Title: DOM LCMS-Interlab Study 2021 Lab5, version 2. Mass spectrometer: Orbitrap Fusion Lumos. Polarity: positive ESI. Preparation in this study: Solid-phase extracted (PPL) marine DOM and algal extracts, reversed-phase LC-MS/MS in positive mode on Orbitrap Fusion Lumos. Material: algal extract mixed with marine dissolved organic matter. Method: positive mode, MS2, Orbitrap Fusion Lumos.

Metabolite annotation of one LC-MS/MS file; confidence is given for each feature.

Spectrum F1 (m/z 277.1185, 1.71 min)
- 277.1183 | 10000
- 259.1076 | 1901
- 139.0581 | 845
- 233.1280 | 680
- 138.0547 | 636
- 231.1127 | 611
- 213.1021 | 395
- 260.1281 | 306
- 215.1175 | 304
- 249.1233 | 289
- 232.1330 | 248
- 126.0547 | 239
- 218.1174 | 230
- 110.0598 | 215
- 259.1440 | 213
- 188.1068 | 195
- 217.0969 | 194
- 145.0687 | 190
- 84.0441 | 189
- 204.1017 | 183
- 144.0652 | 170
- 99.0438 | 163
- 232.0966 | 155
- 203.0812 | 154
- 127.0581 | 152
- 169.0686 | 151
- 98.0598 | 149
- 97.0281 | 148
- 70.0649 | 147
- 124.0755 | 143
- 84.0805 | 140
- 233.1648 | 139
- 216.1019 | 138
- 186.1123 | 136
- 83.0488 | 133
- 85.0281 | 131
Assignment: The ion is C14H17N2O4+. Confidence 1.00.
Fragment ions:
  277.1183 = precursor
  259.1076 = C14H15N2O3+ loss of H2O
  249.1233 = C13H17N2O3+ loss of CO
  233.1280 = C13H17N2O2+ loss of CO2
  232.0966 = C13H14NO3+ loss of CH3NO
  231.1127 = C13H15N2O2+ loss of CH2O2
  218.1174 = C13H16NO2+ loss of CHNO2
  217.0969 = C12H13N2O2+ loss of C2H4O2
  216.1019 = C13H14NO2+ loss of CH3NO2
  215.1175 = C13H15N2O+ loss of CH2O3
  213.1021 = C13H13N2O+ loss of CH2O2 + H2O
  204.1017 = C12H14NO2+ loss of C2H3NO2
  203.0812 = C11H11N2O2+ loss of C3H6O2
  188.1068 = C12H14NO+ loss of C2H3NO3
  144.0652 = C6H10NO3+
  138.0547 = C7H8NO2+
  126.0547 = C6H8NO2+
  124.0755 = C7H10NO+
  110.0598 = C6H8NO+
  99.0438 = C5H7O2+
  98.0598 = C5H8NO+
  97.0281 = C5H5O2+
  85.0281 = C4H5O2+
  84.0805 = C5H10N+
  84.0441 = C4H6NO+
  83.0488 = C5H7O+
  70.0649 = C4H8N+

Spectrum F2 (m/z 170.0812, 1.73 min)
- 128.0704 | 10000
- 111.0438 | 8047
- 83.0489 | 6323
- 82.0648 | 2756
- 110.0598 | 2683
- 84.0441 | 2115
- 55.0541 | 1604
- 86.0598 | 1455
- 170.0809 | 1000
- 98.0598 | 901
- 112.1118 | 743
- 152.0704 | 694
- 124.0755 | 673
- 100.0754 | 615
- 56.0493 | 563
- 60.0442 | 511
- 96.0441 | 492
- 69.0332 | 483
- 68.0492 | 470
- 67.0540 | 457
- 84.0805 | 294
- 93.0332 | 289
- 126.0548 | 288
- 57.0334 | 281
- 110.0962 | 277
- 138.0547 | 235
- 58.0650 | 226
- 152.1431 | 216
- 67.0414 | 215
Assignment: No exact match. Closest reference: 2-Acetamidophenol, CC(=O)Nc1ccccc1O ([M+H]+ 152.0706), shifted by +18.0106 (+H2O). Ion formula C8H12NO3+. Treat the relationship as a lead only.
Fragment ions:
  170.0809 = precursor
  152.0704 = C8H10NO2+ loss of H2O
  128.0704 = C6H10NO2+ loss of C2H2O
  111.0438 = C6H7O2+ loss of C2H5NO
  110.0598 = C6H8NO+ loss of C2H4O2
  100.0754 = C5H10NO+ loss of C3H2O2
  98.0598 = C5H8NO+ loss of C3H4O2
  93.0332 = C6H5O+ loss of C2H7NO2
  83.0489 = C5H7O+ loss of C3H5NO2
  82.0648 = C5H8N+ loss of C3H4O3
  67.0540 = C5H7+
  55.0541 = C4H7+

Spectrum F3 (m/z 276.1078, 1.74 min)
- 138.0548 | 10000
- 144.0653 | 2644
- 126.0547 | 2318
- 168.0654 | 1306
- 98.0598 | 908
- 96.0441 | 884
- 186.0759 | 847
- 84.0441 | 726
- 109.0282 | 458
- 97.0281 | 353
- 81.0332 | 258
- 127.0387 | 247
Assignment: The ion is C11H18NO7+. Likely class: Organooxygen compounds. Confidence 1.00.
Fragment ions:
  186.0759 = C8H12NO4+ loss of C3H6O3
  168.0654 = C8H10NO3+
  144.0653 = C6H10NO3+
  138.0548 = C7H8NO2+
  126.0547 = C6H8NO2+
  109.0282 = C6H5O2+
  98.0598 = C5H8NO+
  96.0441 = C5H6NO+
  84.0441 = C4H6NO+

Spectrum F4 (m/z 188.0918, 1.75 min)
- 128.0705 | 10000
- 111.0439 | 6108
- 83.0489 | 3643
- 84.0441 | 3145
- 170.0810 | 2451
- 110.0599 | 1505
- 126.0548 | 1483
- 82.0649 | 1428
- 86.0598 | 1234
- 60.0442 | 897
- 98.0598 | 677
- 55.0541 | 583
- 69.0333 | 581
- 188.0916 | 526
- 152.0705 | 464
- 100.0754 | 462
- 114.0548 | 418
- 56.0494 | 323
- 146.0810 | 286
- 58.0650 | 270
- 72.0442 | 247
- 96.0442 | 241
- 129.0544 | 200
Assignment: The ion is C8H14NO4+. Likely class: Organooxygen compounds. Confidence 1.00.
Fragment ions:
  188.0916 = precursor
  170.0810 = C8H12NO3+ loss of H2O
  152.0705 = C8H10NO2+ loss of 2 H2O
  128.0705 = C6H10NO2+ loss of C2H4O2
  126.0548 = C6H8NO2+ loss of C2H6O2
  114.0548 = C5H8NO2+ loss of C3H6O2
  111.0439 = C6H7O2+ loss of C2H7NO2
  110.0599 = C6H8NO+ loss of C2H6O3
  100.0754 = C5H10NO+ loss of C3H4O3
  98.0598 = C5H8NO+ loss of C3H6O3
  86.0598 = C4H8NO+
  84.0441 = C4H6NO+
  83.0489 = C5H7O+
  82.0649 = C5H8N+
  69.0333 = C4H5O+
  60.0442 = C2H6NO+
  55.0541 = C4H7+

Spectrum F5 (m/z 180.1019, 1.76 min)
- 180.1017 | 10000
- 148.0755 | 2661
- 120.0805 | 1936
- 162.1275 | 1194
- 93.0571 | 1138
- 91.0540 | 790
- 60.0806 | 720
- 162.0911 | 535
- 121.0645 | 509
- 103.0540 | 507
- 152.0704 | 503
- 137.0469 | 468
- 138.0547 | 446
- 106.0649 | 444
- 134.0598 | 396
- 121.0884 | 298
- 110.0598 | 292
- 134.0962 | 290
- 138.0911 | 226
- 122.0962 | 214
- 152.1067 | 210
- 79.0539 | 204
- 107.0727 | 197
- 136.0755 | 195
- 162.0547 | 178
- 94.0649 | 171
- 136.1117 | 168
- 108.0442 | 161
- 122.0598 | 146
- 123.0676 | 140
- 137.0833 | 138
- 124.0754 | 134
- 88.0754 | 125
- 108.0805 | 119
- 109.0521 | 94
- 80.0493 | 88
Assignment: The ion is C10H14NO2+. Confidence 0.99.
Fragment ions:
  180.1017 = precursor
  162.0911 = C10H12NO+ loss of H2O
  152.1067 = C9H14NO+ loss of CO
  152.0704 = C8H10NO2+ loss of C2H4
  148.0755 = C9H10NO+ loss of CH4O
  138.0911 = C8H12NO+ loss of C2H2O
  138.0547 = C7H8NO2+ loss of C3H6
  137.0469 = C7H7NO2+•
  136.1117 = C9H14N+ loss of CO2
  136.0755 = C8H10NO+ loss of C2H4O
  134.0962 = C9H12N+ loss of CH2O2
  134.0598 = C8H8NO+ loss of C2H6O
  124.0754 = C7H10NO+ loss of C3H4O
  122.0962 = C8H12N+ loss of C2H2O2
  122.0598 = C7H8NO+ loss of C3H6O
  121.0884 = C8H11N+•
  121.0645 = C8H9O+ loss of C2H5NO
  120.0805 = C8H10N+ loss of C2H4O2
  110.0598 = C6H8NO+ loss of C4H6O
  108.0805 = C7H10N+ loss of C3H4O2
  108.0442 = C6H6NO+ loss of C4H8O
  106.0649 = C7H8N+ loss of C3H6O2
  103.0540 = C8H7+ loss of C2H7NO2
  94.0649 = C6H8N+ loss of C4H6O2
  93.0571 = C6H7N+•
  91.0540 = C7H7+ loss of C3H7NO2
  88.0754 = C4H10NO+ loss of C6H4O
  79.0539 = C6H7+
  60.0806 = C3H10N+

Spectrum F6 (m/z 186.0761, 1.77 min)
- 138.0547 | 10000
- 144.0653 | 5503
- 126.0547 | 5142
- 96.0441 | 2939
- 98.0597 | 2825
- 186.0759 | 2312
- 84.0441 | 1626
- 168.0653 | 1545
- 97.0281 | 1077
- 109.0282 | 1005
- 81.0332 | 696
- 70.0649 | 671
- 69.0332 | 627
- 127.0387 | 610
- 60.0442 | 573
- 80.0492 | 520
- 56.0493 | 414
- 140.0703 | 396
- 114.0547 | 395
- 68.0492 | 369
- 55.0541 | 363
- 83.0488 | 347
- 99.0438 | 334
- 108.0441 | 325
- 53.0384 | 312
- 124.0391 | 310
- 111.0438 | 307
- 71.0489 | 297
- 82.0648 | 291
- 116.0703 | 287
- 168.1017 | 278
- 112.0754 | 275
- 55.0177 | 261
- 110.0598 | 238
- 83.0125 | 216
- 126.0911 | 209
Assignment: The ion is C8H12NO4+. Confidence 1.00.
Fragment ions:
  186.0759 = precursor
  168.0653 = C8H10NO3+ loss of H2O
  144.0653 = C6H10NO3+ loss of C2H2O
  138.0547 = C7H8NO2+ loss of CH4O2
  127.0387 = C6H7O3+ loss of C2H5NO
  126.0547 = C6H8NO2+ loss of C2H4O2
  109.0282 = C6H5O2+ loss of C2H7NO2
  98.0597 = C5H8NO+ loss of C3H4O3
  97.0281 = C5H5O2+ loss of C3H7NO2
  96.0441 = C5H6NO+ loss of C3H6O3
  84.0441 = C4H6NO+
  81.0332 = C5H5O+
  80.0492 = C5H6N+
  70.0649 = C4H8N+
  69.0332 = C4H5O+
  60.0442 = C2H6NO+
  56.0493 = C3H6N+

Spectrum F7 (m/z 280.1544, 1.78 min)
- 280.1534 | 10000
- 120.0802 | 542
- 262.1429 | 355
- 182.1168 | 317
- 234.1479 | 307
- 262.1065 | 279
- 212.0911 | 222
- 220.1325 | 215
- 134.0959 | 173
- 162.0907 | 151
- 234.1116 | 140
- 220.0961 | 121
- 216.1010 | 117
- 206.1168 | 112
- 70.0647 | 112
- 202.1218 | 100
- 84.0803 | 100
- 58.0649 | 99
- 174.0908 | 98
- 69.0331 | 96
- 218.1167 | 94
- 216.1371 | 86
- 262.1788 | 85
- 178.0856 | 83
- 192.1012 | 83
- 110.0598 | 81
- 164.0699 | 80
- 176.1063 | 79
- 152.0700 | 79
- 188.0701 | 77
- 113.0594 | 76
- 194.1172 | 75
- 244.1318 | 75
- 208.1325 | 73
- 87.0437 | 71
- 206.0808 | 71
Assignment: The ion is C15H22NO4+. Confidence 0.99.
Fragment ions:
  280.1534 = precursor
  262.1429 = C15H20NO3+ loss of H2O
  244.1318 = C15H18NO2+ loss of 2 H2O
  234.1479 = C14H20NO2+ loss of CH2O2
  234.1116 = C13H16NO3+ loss of C2H6O
  220.1325 = C13H18NO2+ loss of C2H4O2
  220.0961 = C12H14NO3+ loss of C3H8O
  218.1167 = C13H16NO2+ loss of C2H6O2
  216.1371 = C14H18NO+ loss of CH2O2 + H2O
  216.1010 = C13H14NO2+ loss of C2H8O2
  212.0911 = C10H14NO4+ loss of C5H8
  208.1325 = C12H18NO2+ loss of C3H4O2
  206.1168 = C12H16NO2+ loss of C3H6O2
  206.0808 = C11H12NO3+ loss of C4H10O
  202.1218 = C13H16NO+ loss of C2H6O3
  194.1172 = C11H16NO2+ loss of C4H6O2
  192.1012 = C11H14NO2+ loss of C4H8O2
  182.1168 = C10H16NO2+ loss of C5H6O2
  178.0856 = C10H12NO2+
  176.1063 = C11H14NO+
  174.0908 = C11H12NO+
  164.0699 = C9H10NO2+
  162.0907 = C10H12NO+
  152.0700 = C8H10NO2+
  134.0959 = C9H12N+
  120.0802 = C8H10N+
  113.0594 = C6H9O2+
  110.0598 = C6H8NO+
  87.0437 = C4H7O2+
  84.0803 = C5H10N+
  70.0647 = C4H8N+
  69.0331 = C4H5O+
  58.0649 = C3H8N+

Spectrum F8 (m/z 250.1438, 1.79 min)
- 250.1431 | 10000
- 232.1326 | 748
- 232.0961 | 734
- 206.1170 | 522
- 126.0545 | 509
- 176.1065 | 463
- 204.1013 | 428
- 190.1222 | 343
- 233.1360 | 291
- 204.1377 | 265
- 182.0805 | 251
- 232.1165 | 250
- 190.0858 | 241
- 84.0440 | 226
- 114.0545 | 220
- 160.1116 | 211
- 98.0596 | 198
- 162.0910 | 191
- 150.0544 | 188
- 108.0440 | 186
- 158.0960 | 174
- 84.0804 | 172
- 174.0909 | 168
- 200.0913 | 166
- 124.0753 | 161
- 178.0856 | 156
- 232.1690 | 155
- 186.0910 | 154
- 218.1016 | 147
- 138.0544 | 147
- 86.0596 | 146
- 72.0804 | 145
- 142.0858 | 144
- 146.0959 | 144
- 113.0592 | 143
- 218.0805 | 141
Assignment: The ion is C14H20NO3+. Confidence 0.96.
Fragment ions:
  250.1431 = precursor
  232.1326 = C14H18NO2+ loss of H2O
  206.1170 = C12H16NO2+ loss of C2H4O
  204.1377 = C13H18NO+ loss of CH2O2
  204.1013 = C12H14NO2+ loss of C2H6O
  190.1222 = C12H16NO+ loss of C2H4O2
  190.0858 = C11H12NO2+ loss of C3H8O
  186.0910 = C12H12NO+ loss of C2H8O2
  182.0805 = C9H12NO3+ loss of C5H8
  178.0856 = C10H12NO2+ loss of C4H8O
  176.1065 = C11H14NO+ loss of C3H6O2
  174.0909 = C11H12NO+ loss of C3H8O2
  162.0910 = C10H12NO+ loss of C4H8O2
  160.1116 = C11H14N+ loss of C3H6O3
  158.0960 = C11H12N+ loss of C3H8O3
  150.0544 = C8H8NO2+
  146.0959 = C10H12N+
  142.0858 = C7H12NO2+
  138.0544 = C7H8NO2+
  126.0545 = C6H8NO2+
  124.0753 = C7H10NO+
  114.0545 = C5H8NO2+
  113.0592 = C6H9O2+
  108.0440 = C6H6NO+
  98.0596 = C5H8NO+
  86.0596 = C4H8NO+
  84.0804 = C5H10N+
  84.0440 = C4H6NO+
  72.0804 = C4H10N+

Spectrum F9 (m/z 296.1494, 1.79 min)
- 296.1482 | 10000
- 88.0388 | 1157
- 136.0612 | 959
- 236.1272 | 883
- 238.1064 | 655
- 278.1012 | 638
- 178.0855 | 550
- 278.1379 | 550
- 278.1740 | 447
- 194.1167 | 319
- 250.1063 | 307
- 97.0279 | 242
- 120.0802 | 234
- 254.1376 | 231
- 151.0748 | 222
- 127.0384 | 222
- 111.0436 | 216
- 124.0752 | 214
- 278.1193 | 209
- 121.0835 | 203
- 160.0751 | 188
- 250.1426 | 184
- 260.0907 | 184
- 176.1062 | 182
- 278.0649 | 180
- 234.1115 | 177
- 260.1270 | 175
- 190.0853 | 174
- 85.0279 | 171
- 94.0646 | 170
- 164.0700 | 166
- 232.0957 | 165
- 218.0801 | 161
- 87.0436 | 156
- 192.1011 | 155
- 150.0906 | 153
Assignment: The ion is C15H22NO5+. Confidence 0.99.
Fragment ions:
  296.1482 = precursor
  278.1379 = C15H20NO4+ loss of H2O
  260.1270 = C15H18NO3+ loss of 2 H2O
  254.1376 = C13H20NO4+ loss of C2H2O
  250.1426 = C14H20NO3+ loss of CH2O2
  250.1063 = C13H16NO4+ loss of C2H6O
  238.1064 = C12H16NO4+ loss of C3H6O
  236.1272 = C13H18NO3+ loss of C2H4O2
  234.1115 = C13H16NO3+ loss of C2H6O2
  232.0957 = C13H14NO3+ loss of C2H8O2
  218.0801 = C12H12NO3+ loss of C3H10O2
  194.1167 = C11H16NO2+
  192.1011 = C11H14NO2+
  190.0853 = C11H12NO2+
  178.0855 = C10H12NO2+
  176.1062 = C11H14NO+
  164.0700 = C9H10NO2+
  160.0751 = C10H10NO+
  151.0748 = C9H11O2+
  150.0906 = C9H12NO+
  127.0384 = C6H7O3+
  124.0752 = C7H10NO+
  120.0802 = C8H10N+
  111.0436 = C6H7O2+
  97.0279 = C5H5O2+
  94.0646 = C6H8N+
  88.0388 = C3H6NO2+
  87.0436 = C4H7O2+
  85.0279 = C4H5O2+

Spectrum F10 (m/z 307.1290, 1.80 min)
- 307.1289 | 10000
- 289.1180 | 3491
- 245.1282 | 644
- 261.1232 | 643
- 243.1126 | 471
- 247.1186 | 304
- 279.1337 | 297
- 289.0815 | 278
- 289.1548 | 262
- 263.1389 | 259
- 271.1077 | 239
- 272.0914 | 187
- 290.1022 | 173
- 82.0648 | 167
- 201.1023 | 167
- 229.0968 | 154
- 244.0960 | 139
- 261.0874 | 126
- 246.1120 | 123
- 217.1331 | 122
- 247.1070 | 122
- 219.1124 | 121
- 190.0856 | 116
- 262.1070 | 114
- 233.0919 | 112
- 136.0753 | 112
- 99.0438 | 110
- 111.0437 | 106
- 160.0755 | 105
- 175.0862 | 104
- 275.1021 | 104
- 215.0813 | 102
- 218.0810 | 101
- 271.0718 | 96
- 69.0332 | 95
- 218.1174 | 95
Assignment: The ion is C15H19N2O5+. Confidence 0.99.
Fragment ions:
  307.1289 = precursor
  290.1022 = C15H16NO5+ loss of NH3
  289.1180 = C15H17N2O4+ loss of H2O
  279.1337 = C14H19N2O4+ loss of CO
  272.0914 = C15H14NO4+ loss of H2O + NH3
  271.1077 = C15H15N2O3+ loss of 2 H2O
  263.1389 = C14H19N2O3+ loss of CO2
  261.1232 = C14H17N2O3+ loss of CH2O2
  245.1282 = C14H17N2O2+ loss of CH2O3
  243.1126 = C14H15N2O2+ loss of CH2O2 + H2O
  229.0968 = C13H13N2O2+ loss of C2H6O3
  201.1023 = C12H13N2O+
  82.0648 = C5H8N+

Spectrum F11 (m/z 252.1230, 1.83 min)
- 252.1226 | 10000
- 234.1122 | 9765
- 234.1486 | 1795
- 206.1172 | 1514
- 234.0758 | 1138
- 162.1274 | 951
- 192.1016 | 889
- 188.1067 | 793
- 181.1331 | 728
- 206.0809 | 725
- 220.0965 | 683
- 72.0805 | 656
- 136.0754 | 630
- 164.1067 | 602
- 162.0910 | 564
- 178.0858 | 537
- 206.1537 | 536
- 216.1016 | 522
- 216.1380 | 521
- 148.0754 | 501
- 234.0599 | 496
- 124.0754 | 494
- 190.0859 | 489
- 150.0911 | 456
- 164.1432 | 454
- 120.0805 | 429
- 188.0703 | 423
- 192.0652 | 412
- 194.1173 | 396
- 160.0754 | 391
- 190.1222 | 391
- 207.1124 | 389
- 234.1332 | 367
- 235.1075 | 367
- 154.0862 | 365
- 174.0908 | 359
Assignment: The ion is C13H18NO4+. Confidence 1.00.
Fragment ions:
  252.1226 = precursor
  234.1122 = C13H16NO3+ loss of H2O
  220.0965 = C12H14NO3+ loss of CH4O
  216.1016 = C13H14NO2+ loss of 2 H2O
  206.1172 = C12H16NO2+ loss of CH2O2
  206.0809 = C11H12NO3+ loss of C2H6O
  194.1173 = C11H16NO2+ loss of C2H2O2
  192.1016 = C11H14NO2+ loss of C2H4O2
  192.0652 = C10H10NO3+ loss of C3H8O
  190.1222 = C12H16NO+ loss of CH2O3
  190.0859 = C11H12NO2+ loss of C2H6O2
  188.1067 = C12H14NO+ loss of CH2O2 + H2O
  188.0703 = C11H10NO2+ loss of C2H8O2
  178.0858 = C10H12NO2+ loss of C3H6O2
  164.1432 = C11H18N+ loss of C2O4
  164.1067 = C10H14NO+ loss of C3H4O3
  162.1274 = C11H16N+ loss of C2H2O4
  162.0910 = C10H12NO+ loss of C3H6O3
  160.0754 = C10H10NO+ loss of C3H8O3
  150.0911 = C9H12NO+
  148.0754 = C9H10NO+
  136.0754 = C8H10NO+
  124.0754 = C7H10NO+
  120.0805 = C8H10N+
  72.0805 = C4H10N+

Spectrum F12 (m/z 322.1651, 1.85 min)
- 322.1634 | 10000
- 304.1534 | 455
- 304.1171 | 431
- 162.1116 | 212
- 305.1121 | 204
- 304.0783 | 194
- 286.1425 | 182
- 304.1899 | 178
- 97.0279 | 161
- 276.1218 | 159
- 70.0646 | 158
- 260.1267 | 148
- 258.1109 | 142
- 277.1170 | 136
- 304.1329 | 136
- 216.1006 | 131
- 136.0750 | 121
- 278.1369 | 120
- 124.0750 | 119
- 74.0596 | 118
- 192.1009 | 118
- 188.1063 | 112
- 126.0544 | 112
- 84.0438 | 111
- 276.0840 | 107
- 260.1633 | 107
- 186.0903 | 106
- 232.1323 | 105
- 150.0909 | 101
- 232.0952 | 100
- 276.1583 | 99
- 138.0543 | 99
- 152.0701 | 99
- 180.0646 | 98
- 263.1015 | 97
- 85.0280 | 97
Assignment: The ion is C17H24NO5+. Confidence 0.96.
Fragment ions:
  322.1634 = precursor
  304.1534 = C17H22NO4+ loss of H2O
  286.1425 = C17H20NO3+ loss of 2 H2O
  276.1583 = C16H22NO3+ loss of CH2O2
  276.1218 = C15H18NO4+ loss of C2H6O
  260.1633 = C16H22NO2+ loss of CH2O3
  260.1267 = C15H18NO3+ loss of C2H6O2
  232.1323 = C14H18NO2+ loss of C3H6O3
  216.1006 = C13H14NO2+
  192.1009 = C11H14NO2+
  188.1063 = C12H14NO+
  186.0903 = C12H12NO+
  180.0646 = C9H10NO3+
  162.1116 = C7H16NO3+
  152.0701 = C8H10NO2+
  150.0909 = C9H12NO+
  138.0543 = C7H8NO2+
  136.0750 = C8H10NO+
  126.0544 = C6H8NO2+
  124.0750 = C7H10NO+
  97.0279 = C5H5O2+
  85.0280 = C4H5O2+
  84.0438 = C4H6NO+
  74.0596 = C3H8NO+
  70.0646 = C4H8N+

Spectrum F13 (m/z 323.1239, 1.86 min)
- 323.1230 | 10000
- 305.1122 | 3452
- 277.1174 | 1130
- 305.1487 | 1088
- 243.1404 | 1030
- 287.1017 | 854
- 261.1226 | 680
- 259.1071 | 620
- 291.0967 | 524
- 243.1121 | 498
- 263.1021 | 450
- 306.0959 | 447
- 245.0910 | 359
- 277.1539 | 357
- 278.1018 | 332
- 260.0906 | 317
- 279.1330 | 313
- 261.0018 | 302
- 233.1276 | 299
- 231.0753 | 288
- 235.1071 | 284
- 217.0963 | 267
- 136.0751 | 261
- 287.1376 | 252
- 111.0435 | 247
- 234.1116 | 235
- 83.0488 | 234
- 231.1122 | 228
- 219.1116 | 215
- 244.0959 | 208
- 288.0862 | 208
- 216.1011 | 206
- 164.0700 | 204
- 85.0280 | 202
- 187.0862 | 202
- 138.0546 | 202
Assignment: The ion is C15H19N2O6+. Confidence 1.00.
Fragment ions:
  323.1230 = precursor
  306.0959 = C15H16NO6+ loss of NH3
  305.1122 = C15H17N2O5+ loss of H2O
  291.0967 = C14H15N2O5+ loss of CH4O
  288.0862 = C15H14NO5+ loss of H2O + NH3
  287.1017 = C15H15N2O4+ loss of 2 H2O
  279.1330 = C14H19N2O4+ loss of CO2
  278.1018 = C14H16NO5+ loss of CH3NO
  277.1174 = C14H17N2O4+ loss of CH2O2
  263.1021 = C13H15N2O4+ loss of C2H4O2
  261.1226 = C14H17N2O3+ loss of CH2O3
  260.0906 = C14H14NO4+ loss of CH5NO2
  259.1071 = C14H15N2O3+ loss of CH2O2 + H2O
  245.0910 = C13H13N2O3+ loss of C2H6O3
  244.0959 = C14H14NO3+ loss of CH5NO3
  243.1121 = C14H15N2O2+ loss of CH4O4
  235.1071 = C12H15N2O3+ loss of C3H4O3
  234.1116 = C13H16NO3+ loss of C2H3NO3
  233.1276 = C13H17N2O2+ loss of C2H2O4
  231.1122 = C13H15N2O2+ loss of C2H4O4
  231.0753 = C12H11N2O3+ loss of C3H8O3
  219.1116 = C12H15N2O2+
  217.0963 = C12H13N2O2+
  216.1011 = C13H14NO2+
  187.0862 = C11H11N2O+
  164.0700 = C9H10NO2+
  138.0546 = C7H8NO2+
  136.0751 = C8H10NO+
  111.0435 = C6H7O2+
  85.0280 = C4H5O2+
  83.0488 = C5H7O+

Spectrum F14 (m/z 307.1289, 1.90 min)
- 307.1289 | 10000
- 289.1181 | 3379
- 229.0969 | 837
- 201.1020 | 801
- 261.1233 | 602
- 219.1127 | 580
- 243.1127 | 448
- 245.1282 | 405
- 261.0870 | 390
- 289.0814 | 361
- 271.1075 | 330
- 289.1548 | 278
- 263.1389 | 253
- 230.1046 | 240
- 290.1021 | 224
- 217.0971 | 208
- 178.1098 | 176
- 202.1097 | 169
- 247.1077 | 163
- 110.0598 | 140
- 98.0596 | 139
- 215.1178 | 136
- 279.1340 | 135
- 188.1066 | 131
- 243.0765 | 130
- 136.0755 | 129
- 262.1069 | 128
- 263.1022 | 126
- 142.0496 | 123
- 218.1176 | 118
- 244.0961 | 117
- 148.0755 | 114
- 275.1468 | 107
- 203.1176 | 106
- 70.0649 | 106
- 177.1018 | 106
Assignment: The ion is C15H19N2O5+. Confidence 1.00.
Fragment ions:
  307.1289 = precursor
  290.1021 = C15H16NO5+ loss of NH3
  289.1181 = C15H17N2O4+ loss of H2O
  279.1340 = C14H19N2O4+ loss of CO
  271.1075 = C15H15N2O3+ loss of 2 H2O
  263.1389 = C14H19N2O3+ loss of CO2
  261.1233 = C14H17N2O3+ loss of CH2O2
  261.0870 = C13H13N2O4+ loss of C2H6O
  247.1077 = C13H15N2O3+ loss of C2H4O2
  245.1282 = C14H17N2O2+ loss of CH2O3
  243.1127 = C14H15N2O2+ loss of CH2O2 + H2O
  229.0969 = C13H13N2O2+ loss of C2H6O3
  219.1127 = C12H15N2O2+ loss of C3H4O3
  217.0971 = C12H13N2O2+ loss of C3H6O3
  215.1178 = C13H15N2O+ loss of C2H4O4
  201.1020 = C12H13N2O+
  110.0598 = C6H8NO+
  98.0596 = C5H8NO+

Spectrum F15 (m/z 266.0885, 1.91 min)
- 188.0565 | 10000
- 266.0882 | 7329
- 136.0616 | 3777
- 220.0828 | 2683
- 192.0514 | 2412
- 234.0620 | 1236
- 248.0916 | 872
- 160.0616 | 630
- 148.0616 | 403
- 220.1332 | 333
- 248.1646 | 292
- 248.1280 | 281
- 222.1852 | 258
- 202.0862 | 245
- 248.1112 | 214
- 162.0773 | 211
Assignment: Ion C10H12N5O4+, likely [M+H]+ of C10H11N5O4; structure open. Likely class: Carboxylic acids and derivatives. Confidence 0.98.
Candidates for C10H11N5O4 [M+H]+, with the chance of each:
  COC(=O)CC(Nc1ncnc2nc[nH]c12)C(=O)O (in silico): 10%
  2-(7H-purin-6-ylamino)pentanedioic acid, O=C(O)CCC(Nc1ncnc2nc[nH]c12)C(=O)O: 4%
  other: 86%
Fragment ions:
  266.0882 = precursor
  234.0620 = C9H8N5O3+ loss of CH4O
  220.0828 = C9H10N5O2+ loss of CH2O2
  192.0514 = C7H6N5O2+ loss of C3H6O2
  188.0565 = C8H6N5O+ loss of C2H6O3
  160.0616 = C7H6N5+
  148.0616 = C6H6N5+
  136.0616 = C5H6N5+

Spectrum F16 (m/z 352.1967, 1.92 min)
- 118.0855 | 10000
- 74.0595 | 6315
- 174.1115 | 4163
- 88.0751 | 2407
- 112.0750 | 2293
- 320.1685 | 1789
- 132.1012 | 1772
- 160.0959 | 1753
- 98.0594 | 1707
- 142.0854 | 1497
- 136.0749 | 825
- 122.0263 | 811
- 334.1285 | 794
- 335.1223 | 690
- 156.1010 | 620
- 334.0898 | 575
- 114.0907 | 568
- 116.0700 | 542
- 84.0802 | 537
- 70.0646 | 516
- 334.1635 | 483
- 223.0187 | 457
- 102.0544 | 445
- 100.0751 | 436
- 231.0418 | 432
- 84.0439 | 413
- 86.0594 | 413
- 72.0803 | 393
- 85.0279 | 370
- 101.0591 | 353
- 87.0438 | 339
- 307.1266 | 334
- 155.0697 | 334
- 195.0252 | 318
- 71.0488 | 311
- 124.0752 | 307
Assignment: Ion C15H30NO8+, likely [M+H]+ of C15H29NO8; structure open. Confidence 0.96.
Fragment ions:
  174.1115 = C8H16NO3+
  160.0959 = C7H14NO3+
  156.1010 = C8H14NO2+
  142.0854 = C7H12NO2+
  136.0749 = C8H10NO+
  132.1012 = C6H14NO2+
  118.0855 = C5H12NO2+
  116.0700 = C5H10NO2+
  114.0907 = C6H12NO+
  112.0750 = C6H10NO+
  102.0544 = C4H8NO2+
  100.0751 = C5H10NO+
  98.0594 = C5H8NO+
  88.0751 = C4H10NO+
  86.0594 = C4H8NO+
  84.0802 = C5H10N+
  84.0439 = C4H6NO+
  74.0595 = C3H8NO+
  70.0646 = C4H8N+

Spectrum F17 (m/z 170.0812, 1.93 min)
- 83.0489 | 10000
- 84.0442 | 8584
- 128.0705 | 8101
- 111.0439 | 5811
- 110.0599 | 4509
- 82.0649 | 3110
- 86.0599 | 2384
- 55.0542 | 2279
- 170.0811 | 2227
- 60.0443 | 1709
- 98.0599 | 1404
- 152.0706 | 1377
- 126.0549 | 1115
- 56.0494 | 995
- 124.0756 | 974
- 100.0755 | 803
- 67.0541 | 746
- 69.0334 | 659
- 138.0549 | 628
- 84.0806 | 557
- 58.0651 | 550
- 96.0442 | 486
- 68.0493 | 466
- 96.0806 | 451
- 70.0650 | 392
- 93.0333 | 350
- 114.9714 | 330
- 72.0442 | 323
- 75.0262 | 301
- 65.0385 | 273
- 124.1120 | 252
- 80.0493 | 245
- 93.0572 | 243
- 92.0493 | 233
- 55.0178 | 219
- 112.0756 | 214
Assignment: The ion is C8H12NO3+. Confidence 1.00.
Fragment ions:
  170.0811 = precursor
  152.0706 = C8H10NO2+ loss of H2O
  138.0549 = C7H8NO2+ loss of CH4O
  128.0705 = C6H10NO2+ loss of C2H2O
  126.0549 = C6H8NO2+ loss of C2H4O
  124.0756 = C7H10NO+ loss of CH2O2
  111.0439 = C6H7O2+ loss of C2H5NO
  110.0599 = C6H8NO+ loss of C2H4O2
  100.0755 = C5H10NO+ loss of C3H2O2
  98.0599 = C5H8NO+ loss of C3H4O2
  96.0806 = C6H10N+ loss of C2H2O3
  96.0442 = C5H6NO+ loss of C3H6O2
  86.0599 = C4H8NO+ loss of C4H4O2
  84.0806 = C5H10N+ loss of C3H2O3
  84.0442 = C4H6NO+ loss of C4H6O2
  83.0489 = C5H7O+ loss of C3H5NO2
  82.0649 = C5H8N+ loss of C3H4O3
  69.0334 = C4H5O+
  68.0493 = C4H6N+
  67.0541 = C5H7+
  60.0443 = C2H6NO+
  58.0651 = C3H8N+
  56.0494 = C3H6N+
  55.0542 = C4H7+

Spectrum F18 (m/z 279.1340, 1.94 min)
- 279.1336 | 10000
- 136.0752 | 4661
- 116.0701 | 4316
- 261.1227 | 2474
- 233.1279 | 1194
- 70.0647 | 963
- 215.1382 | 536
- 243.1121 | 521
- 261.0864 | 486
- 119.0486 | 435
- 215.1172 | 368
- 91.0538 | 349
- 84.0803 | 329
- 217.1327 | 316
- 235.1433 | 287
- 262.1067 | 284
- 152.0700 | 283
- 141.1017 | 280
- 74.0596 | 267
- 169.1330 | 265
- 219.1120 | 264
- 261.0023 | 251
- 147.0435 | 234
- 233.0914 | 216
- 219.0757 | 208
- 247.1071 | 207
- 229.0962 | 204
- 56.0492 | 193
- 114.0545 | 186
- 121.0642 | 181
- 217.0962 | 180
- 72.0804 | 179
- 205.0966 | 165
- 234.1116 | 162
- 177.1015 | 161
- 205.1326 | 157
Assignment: Level 3: C14H18N2O4 | [M+H]+ | tyrosyl-proline or isomer | NC(Cc1ccc(O)cc1)C(=O)N1CCCC1C(=O)O. Compound class: Organic acids and derivatives > Carboxylic acids and derivatives.
Fragment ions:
  279.1336 = precursor
  262.1067 = C14H16NO4+ loss of NH3
  234.1116 = C13H16NO3+ loss of CH3NO
  147.0435 = C9H7O2+
  136.0752 = C8H10NO+
  121.0642 = C8H9O+
  119.0486 = C8H7O+
  116.0701 = C5H10NO2+
  114.0545 = C5H8NO2+
  91.0538 = C7H7+
  70.0647 = C4H8N+
